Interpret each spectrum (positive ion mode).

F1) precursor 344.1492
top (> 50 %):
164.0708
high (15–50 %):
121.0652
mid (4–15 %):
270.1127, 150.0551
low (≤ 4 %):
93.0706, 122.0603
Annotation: Composition C19H22NO5+; not identified further. (p = 0.97). Collision energy 27.5.
Peak formulas, by exact mass: 121.0652 C8H9O+; 150.0551 C8H8NO2+ loss of C11H14O3; 164.0708 C9H10NO2+ loss of C10H12O3; 270.1127 C16H16NO3+ loss of C3H6O2

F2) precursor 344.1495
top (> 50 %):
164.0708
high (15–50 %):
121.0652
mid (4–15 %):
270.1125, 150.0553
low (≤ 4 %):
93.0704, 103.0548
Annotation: Composition C19H22NO5+; not identified further. (p = 0.97). Collision energy 27.5.
Peak formulas, by exact mass: 121.0652 C8H9O+; 150.0553 C8H8NO2+ loss of C11H14O3; 164.0708 C9H10NO2+ loss of C10H12O3; 270.1125 C16H16NO3+ loss of C3H6O2

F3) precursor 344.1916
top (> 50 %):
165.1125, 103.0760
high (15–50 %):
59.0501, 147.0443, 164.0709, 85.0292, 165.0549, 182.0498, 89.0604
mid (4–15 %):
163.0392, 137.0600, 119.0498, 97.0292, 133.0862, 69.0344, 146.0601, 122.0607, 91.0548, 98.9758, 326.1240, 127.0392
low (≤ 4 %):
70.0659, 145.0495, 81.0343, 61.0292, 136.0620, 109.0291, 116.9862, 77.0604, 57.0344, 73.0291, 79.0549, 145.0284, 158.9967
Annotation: Composition C13H30NO9+; not identified further. (p = 0.99). Collision energy 27.5.
Peak formulas, by exact mass: 59.0501 C3H7O+; 69.0344 C4H5O+; 85.0292 C4H5O2+; 89.0604 C4H9O2+; 91.0548 C7H7+; 97.0292 C5H5O2+; 103.0760 C5H11O2+; 119.0498 C8H7O+; 127.0392 C6H7O3+; 133.0862 C6H13O3+; 137.0600 C8H9O2+; 147.0443 C9H7O2+ loss of C4H23NO7; 163.0392 C9H7O3+ loss of C4H23NO6; 164.0709 C9H10NO2+ loss of C4H20O7; 165.0549 C9H9O3+ loss of C4H21NO6; 165.1125 C7H17O4+ loss of C6H13NO5

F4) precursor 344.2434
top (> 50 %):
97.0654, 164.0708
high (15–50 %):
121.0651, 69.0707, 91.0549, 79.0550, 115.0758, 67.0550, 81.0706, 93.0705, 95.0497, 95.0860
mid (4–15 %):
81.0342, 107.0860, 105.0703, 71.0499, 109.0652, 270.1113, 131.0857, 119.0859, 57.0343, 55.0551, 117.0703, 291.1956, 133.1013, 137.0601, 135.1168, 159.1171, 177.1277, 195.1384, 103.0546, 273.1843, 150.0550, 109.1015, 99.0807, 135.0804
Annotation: Composition C18H34NO5+; not identified further. (p = 1.00). Collision energy 27.5.
Peak formulas, by exact mass: 55.0551 C4H7+; 57.0343 C3H5O+; 67.0550 C5H7+; 69.0707 C5H9+; 71.0499 C4H7O+; 79.0550 C6H7+; 81.0342 C5H5O+; 81.0706 C6H9+; 91.0549 C7H7+; 93.0705 C7H9+; 95.0497 C6H7O+; 95.0860 C7H11+; 97.0654 C6H9O+; 99.0807 C6H11O+; 103.0546 C8H7+; 105.0703 C8H9+; 107.0860 C8H11+; 109.0652 C7H9O+; 109.1015 C8H13+; 115.0758 C6H11O2+; 117.0703 C9H9+; 119.0859 C9H11+; 121.0651 C8H9O+; 131.0857 C10H11+; 133.1013 C10H13+; 135.0804 C9H11O+; 135.1168 C10H15+; 137.0601 C8H9O2+; 150.0550 C8H8NO2+ loss of C10H26O3; 159.1171 C12H15+ loss of C6H19NO5; 164.0708 C9H10NO2+ loss of C9H24O3; 177.1277 C12H17O+ loss of C6H17NO4; 195.1384 C12H19O2+ loss of C6H15NO3; 291.1956 C18H27O3+ loss of 2 H2O + NH3

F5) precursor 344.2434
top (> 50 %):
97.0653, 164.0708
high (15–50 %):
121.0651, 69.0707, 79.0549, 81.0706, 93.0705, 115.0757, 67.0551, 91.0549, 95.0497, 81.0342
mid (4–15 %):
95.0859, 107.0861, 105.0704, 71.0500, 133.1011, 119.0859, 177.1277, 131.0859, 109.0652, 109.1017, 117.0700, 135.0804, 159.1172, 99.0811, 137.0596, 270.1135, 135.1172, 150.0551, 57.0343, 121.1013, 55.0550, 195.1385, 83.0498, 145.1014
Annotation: Composition C18H34NO5+; not identified further. (p = 1.00). Collision energy 27.5.
Peak formulas, by exact mass: 55.0550 C4H7+; 57.0343 C3H5O+; 67.0551 C5H7+; 69.0707 C5H9+; 71.0500 C4H7O+; 79.0549 C6H7+; 81.0342 C5H5O+; 81.0706 C6H9+; 83.0498 C5H7O+; 91.0549 C7H7+; 93.0705 C7H9+; 95.0497 C6H7O+; 95.0859 C7H11+; 97.0653 C6H9O+; 99.0811 C6H11O+; 105.0704 C8H9+; 107.0861 C8H11+; 109.0652 C7H9O+; 109.1017 C8H13+; 115.0757 C6H11O2+; 117.0700 C9H9+; 119.0859 C9H11+; 121.0651 C8H9O+; 121.1013 C9H13+; 131.0859 C10H11+; 133.1011 C10H13+; 135.0804 C9H11O+; 135.1172 C10H15+; 137.0596 C8H9O2+; 145.1014 C11H13+ loss of C7H21NO5; 150.0551 C8H8NO2+ loss of C10H26O3; 159.1172 C12H15+ loss of C6H19NO5; 164.0708 C9H10NO2+ loss of C9H24O3; 177.1277 C12H17O+ loss of C6H17NO4; 195.1385 C12H19O2+ loss of C6H15NO3

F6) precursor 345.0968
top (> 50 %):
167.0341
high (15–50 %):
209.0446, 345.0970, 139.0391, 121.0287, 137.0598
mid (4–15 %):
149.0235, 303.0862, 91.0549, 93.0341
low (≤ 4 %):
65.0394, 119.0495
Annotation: Composition C18H17O7+; not identified further. (p = 0.98). Collision energy 27.5.
Peak formulas, by exact mass: 91.0549 C7H7+; 93.0341 C6H5O+; 121.0287 C7H5O2+; 137.0598 C8H9O2+; 139.0391 C7H7O3+; 149.0235 C8H5O3+ loss of C10H12O4; 167.0341 C8H7O4+ loss of C10H10O3; 209.0446 C10H9O5+ loss of C8H8O2; 303.0862 C16H15O6+ loss of C2H2O; 345.0970 C18H17O7+ (precursor)

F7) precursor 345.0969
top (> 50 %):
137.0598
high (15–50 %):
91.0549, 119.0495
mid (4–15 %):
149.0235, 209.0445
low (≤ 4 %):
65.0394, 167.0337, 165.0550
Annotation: Composition C18H17O7+; not identified further. (p = 0.90). Collision energy 27.5.
Peak formulas, by exact mass: 91.0549 C7H7+; 119.0495 C8H7O+; 137.0598 C8H9O2+; 149.0235 C8H5O3+ loss of C10H12O4; 209.0445 C10H9O5+ loss of C8H8O2

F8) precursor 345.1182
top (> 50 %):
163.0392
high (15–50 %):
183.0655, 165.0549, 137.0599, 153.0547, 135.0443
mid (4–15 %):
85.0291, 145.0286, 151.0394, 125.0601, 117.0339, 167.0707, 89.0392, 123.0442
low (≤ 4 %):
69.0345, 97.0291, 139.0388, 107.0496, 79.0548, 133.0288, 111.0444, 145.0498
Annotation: C15H21O9+; most likely C15H20O9 as [M+H]+. No structure assigned. (p = 0.92). Collision energy 27.5.
Peak formulas, by exact mass: 85.0291 C4H5O2+; 89.0392 C7H5+; 117.0339 C8H5O+; 123.0442 C7H7O2+; 125.0601 C7H9O2+; 135.0443 C8H7O2+; 137.0599 C8H9O2+; 145.0286 C9H5O2+; 151.0394 C8H7O3+ loss of C7H14O6; 153.0547 C8H9O3+ loss of C7H12O6; 163.0392 C9H7O3+ loss of C6H14O6; 165.0549 C9H9O3+ loss of C6H12O6; 167.0707 C9H11O3+ loss of C6H10O6; 183.0655 C9H11O4+ loss of C6H10O5
Chance of each structure for C15H20O9 [M+H]+: O=C(C=Cc1ccc(O)c(O)c1)OCC(O)C(O)C(O)C(O)CO (in silico) (0.19); something else (0.81)

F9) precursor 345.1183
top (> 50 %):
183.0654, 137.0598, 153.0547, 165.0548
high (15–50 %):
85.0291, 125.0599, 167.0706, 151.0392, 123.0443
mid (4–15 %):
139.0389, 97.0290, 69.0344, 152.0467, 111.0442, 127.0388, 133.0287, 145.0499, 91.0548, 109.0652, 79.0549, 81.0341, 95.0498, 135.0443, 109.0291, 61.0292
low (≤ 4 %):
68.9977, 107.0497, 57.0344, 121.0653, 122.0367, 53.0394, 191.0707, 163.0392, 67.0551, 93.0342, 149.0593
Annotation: Composition C15H21O9+; not identified further. (p = 0.99). Collision energy 27.5.
Peak formulas, by exact mass: 61.0292 C2H5O2+; 69.0344 C4H5O+; 79.0549 C6H7+; 81.0341 C5H5O+; 85.0291 C4H5O2+; 91.0548 C7H7+; 95.0498 C6H7O+; 97.0290 C5H5O2+; 109.0291 C6H5O2+; 109.0652 C7H9O+; 111.0442 C6H7O2+; 123.0443 C7H7O2+; 125.0599 C7H9O2+; 127.0388 C6H7O3+; 133.0287 C8H5O2+; 135.0443 C8H7O2+; 137.0598 C8H9O2+; 139.0389 C7H7O3+; 145.0499 C6H9O4+; 151.0392 C8H7O3+ loss of C7H14O6; 153.0547 C8H9O3+ loss of C7H12O6; 165.0548 C9H9O3+ loss of C6H12O6; 167.0706 C9H11O3+ loss of C6H10O6; 183.0654 C9H11O4+ loss of C6H10O5

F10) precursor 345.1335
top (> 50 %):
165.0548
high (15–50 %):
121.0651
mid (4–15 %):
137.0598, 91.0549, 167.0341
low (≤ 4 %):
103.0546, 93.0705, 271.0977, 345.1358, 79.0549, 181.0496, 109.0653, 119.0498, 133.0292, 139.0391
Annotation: Composition C19H21O6+; not identified further. (p = 1.00). Collision energy 27.5.
Peak formulas, by exact mass: 91.0549 C7H7+; 121.0651 C8H9O+; 137.0598 C8H9O2+; 165.0548 C9H9O3+ loss of C10H12O3; 167.0341 C8H7O4+ loss of C11H14O2; 345.1358 C19H21O6+ (precursor)

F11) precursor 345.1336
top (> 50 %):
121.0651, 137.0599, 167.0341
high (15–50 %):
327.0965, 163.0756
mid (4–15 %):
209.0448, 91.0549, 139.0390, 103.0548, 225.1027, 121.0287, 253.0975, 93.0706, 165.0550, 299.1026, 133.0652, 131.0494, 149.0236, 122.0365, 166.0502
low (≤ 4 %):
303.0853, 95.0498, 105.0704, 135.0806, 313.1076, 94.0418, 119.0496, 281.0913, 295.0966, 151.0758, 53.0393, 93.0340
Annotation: Composition C19H21O6+; not identified further. (p = 0.98). Collision energy 27.5.
Peak formulas, by exact mass: 91.0549 C7H7+; 93.0706 C7H9+; 103.0548 C8H7+; 121.0287 C7H5O2+; 121.0651 C8H9O+; 131.0494 C9H7O+; 133.0652 C9H9O+; 137.0599 C8H9O2+; 139.0390 C7H7O3+; 149.0236 C8H5O3+ loss of C11H16O3; 163.0756 C10H11O2+ loss of C9H10O4; 165.0550 C9H9O3+ loss of C10H12O3; 167.0341 C8H7O4+ loss of C11H14O2; 209.0448 C10H9O5+ loss of C9H12O

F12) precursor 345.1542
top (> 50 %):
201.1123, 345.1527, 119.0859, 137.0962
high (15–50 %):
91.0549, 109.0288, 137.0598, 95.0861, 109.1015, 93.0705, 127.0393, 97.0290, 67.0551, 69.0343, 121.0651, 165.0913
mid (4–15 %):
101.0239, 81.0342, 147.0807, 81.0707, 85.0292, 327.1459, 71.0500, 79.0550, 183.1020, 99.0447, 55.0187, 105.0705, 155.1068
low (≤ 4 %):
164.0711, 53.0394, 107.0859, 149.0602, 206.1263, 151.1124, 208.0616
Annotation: Unknown. Collision energy 27.5.

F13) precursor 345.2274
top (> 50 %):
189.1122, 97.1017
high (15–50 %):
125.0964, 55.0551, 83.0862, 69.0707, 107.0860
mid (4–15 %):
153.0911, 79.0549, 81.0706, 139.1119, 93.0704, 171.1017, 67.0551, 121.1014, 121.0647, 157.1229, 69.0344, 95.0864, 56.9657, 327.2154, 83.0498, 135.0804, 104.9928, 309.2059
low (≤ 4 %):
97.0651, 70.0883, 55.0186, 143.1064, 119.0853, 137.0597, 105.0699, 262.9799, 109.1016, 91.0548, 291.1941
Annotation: C18H33O6+; most likely C18H32O6 as [M+H]+. No structure assigned. (p = 0.98). Collision energy 27.5.
Peak formulas, by exact mass: 55.0551 C4H7+; 67.0551 C5H7+; 69.0344 C4H5O+; 69.0707 C5H9+; 79.0549 C6H7+; 81.0706 C6H9+; 83.0498 C5H7O+; 83.0862 C6H11+; 93.0704 C7H9+; 95.0864 C7H11+; 97.1017 C7H13+; 107.0860 C8H11+; 121.0647 C8H9O+; 121.1014 C9H13+; 125.0964 C8H13O+; 135.0804 C9H11O+; 139.1119 C9H15O+; 153.0911 C9H13O2+ loss of C9H20O4; 157.1229 C9H17O2+ loss of C9H16O4; 171.1017 C9H15O3+ loss of C9H18O3; 189.1122 C9H17O4+ loss of C9H16O2; 309.2059 C18H29O4+ loss of 2 H2O
Chance of each structure for C18H32O6 [M+H]+: O=C(O)CCCCCCCCOC(=O)CCCCCCCC(=O)O (in silico) (0.10); CCCCCCC(CC(=O)O)OC(=O)CCCCCCCC(=O)O (in silico) (0.03); something else (0.87)

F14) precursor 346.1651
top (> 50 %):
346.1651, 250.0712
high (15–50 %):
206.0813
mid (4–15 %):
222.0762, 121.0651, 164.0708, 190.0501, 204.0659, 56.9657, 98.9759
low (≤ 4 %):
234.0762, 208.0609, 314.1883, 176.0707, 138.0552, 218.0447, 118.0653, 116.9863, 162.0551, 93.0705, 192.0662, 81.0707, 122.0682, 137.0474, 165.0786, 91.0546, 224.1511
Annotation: Ion formula probably C19H24NO5+. (p = 0.86). Collision energy 27.5.
Peak formulas, by exact mass: 121.0651 C8H9O+; 164.0708 C9H10NO2+ loss of C10H14O3; 190.0501 C10H8NO3+ loss of C9H16O2; 204.0659 C11H10NO3+ loss of C8H14O2; 206.0813 C11H12NO3+ loss of C8H12O2; 208.0609 C10H10NO4+ loss of C9H14O; 222.0762 C11H12NO4+ loss of C8H12O; 234.0762 C12H12NO4+ loss of C7H12O; 250.0712 C12H12NO5+ loss of C7H12; 346.1651 C19H24NO5+ (precursor)
Chance of each structure for C19H23NO5 [M+H]+: Tretoquinol, COc1cc(CC2NCCc3cc(O)c(O)cc32)cc(OC)c1OC (0.20); CC(=O)c1ccc2c(c1)N(CC(=O)OC1CCC(C)CC1)C(=O)CO2 (0.05); COc1ccc(C2=C(O)C(=O)N(C3CCCCCC3)C2=O)cc1OC (0.04); something else (0.71)

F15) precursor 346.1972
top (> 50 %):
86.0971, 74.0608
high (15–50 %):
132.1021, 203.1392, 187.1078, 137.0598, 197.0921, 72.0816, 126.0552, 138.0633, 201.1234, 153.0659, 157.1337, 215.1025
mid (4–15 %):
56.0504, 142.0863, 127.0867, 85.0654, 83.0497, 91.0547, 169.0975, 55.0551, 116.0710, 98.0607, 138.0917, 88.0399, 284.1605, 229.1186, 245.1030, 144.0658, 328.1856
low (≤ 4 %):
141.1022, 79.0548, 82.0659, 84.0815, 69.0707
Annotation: C15H28N3O6+; most likely C15H27N3O6 as [M+H]+. No structure assigned. (p = 0.99). Collision energy 27.5.
Peak formulas, by exact mass: 55.0551 C4H7+; 56.0504 C3H6N+; 72.0816 C4H10N+; 74.0608 C3H8NO+; 83.0497 C5H7O+; 85.0654 C5H9O+; 86.0971 C5H12N+; 88.0399 C3H6NO2+; 91.0547 C7H7+; 98.0607 C5H8NO+; 116.0710 C5H10NO2+; 126.0552 C6H8NO2+; 127.0867 C6H11N2O+; 132.1021 C6H14NO2+; 137.0598 C8H9O2+; 138.0917 C8H12NO+; 142.0863 C7H12NO2+; 144.0658 C6H10NO3+; 153.0659 C7H9N2O2+ loss of C8H19NO4; 157.1337 C8H17N2O+ loss of C7H11NO5; 169.0975 C8H13N2O2+ loss of C7H15NO4; 187.1078 C8H15N2O3+ loss of C7H13NO3; 197.0921 C9H13N2O3+ loss of C6H15NO3; 201.1234 C9H17N2O3+ loss of C6H11NO3; 203.1392 C9H19N2O3+ loss of C6H9NO3; 215.1025 C9H15N2O4+ loss of C6H13NO2; 229.1186 C10H17N2O4+ loss of C5H11NO2; 245.1030 C11H17O6+ loss of C4H11N3; 284.1605 C13H22N3O4+ loss of C2H6O2

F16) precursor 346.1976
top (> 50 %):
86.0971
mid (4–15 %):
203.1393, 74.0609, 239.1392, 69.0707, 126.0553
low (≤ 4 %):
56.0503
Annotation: C15H28N3O6+; most likely C15H27N3O6 as [M+H]+. No structure assigned. (p = 0.99). Collision energy 27.5.
Peak formulas, by exact mass: 69.0707 C5H9+; 74.0609 C3H8NO+; 86.0971 C5H12N+; 126.0553 C6H8NO2+; 203.1393 C9H19N2O3+ loss of C6H9NO3; 239.1392 C12H19N2O3+ loss of C3H9NO3

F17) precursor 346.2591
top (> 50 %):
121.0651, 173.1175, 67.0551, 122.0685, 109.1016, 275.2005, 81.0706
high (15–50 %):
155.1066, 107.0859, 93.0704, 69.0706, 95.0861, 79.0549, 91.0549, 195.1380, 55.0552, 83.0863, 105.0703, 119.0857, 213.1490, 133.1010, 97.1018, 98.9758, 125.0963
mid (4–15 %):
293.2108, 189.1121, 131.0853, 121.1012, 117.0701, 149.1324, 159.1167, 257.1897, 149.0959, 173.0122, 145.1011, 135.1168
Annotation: C18H36NO5+; most likely C18H32O5 as [M+NH4]+. No structure assigned. (p = 0.92). Collision energy 27.5.
Peak formulas, by exact mass: 55.0552 C4H7+; 67.0551 C5H7+; 69.0706 C5H9+; 79.0549 C6H7+; 81.0706 C6H9+; 83.0863 C6H11+; 91.0549 C7H7+; 93.0704 C7H9+; 95.0861 C7H11+; 97.1018 C7H13+; 105.0703 C8H9+; 107.0859 C8H11+; 109.1016 C8H13+; 117.0701 C9H9+; 119.0857 C9H11+; 121.0651 C8H9O+; 121.1012 C9H13+; 125.0963 C8H13O+; 131.0853 C10H11+; 133.1010 C10H13+; 135.1168 C10H15+; 145.1011 C11H13+; 149.0959 C10H13O+ loss of C8H23NO4; 149.1324 C11H17+ loss of C7H19NO5; 155.1066 C9H15O2+ loss of C9H21NO3; 159.1167 C12H15+ loss of C6H21NO5; 173.1175 C9H17O3+ loss of C9H19NO2; 189.1121 C9H17O4+ loss of C9H19NO; 213.1490 C12H21O3+ loss of C6H15NO2; 257.1897 C18H25O+ loss of H11NO4; 275.2005 C18H27O2+ loss of H9NO3

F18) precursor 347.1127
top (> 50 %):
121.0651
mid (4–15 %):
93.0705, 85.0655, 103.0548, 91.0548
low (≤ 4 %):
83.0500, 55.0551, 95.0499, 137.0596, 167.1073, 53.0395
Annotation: Ion formula probably C18H19O7+. (p = 0.90). Collision energy 27.5.
Peak formulas, by exact mass: 85.0655 C5H9O+; 91.0548 C7H7+; 93.0705 C7H9+; 103.0548 C8H7+; 121.0651 C8H9O+

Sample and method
Organism listed for the study: Osmanthus fragrans
MS platform: Q Exactive
Project: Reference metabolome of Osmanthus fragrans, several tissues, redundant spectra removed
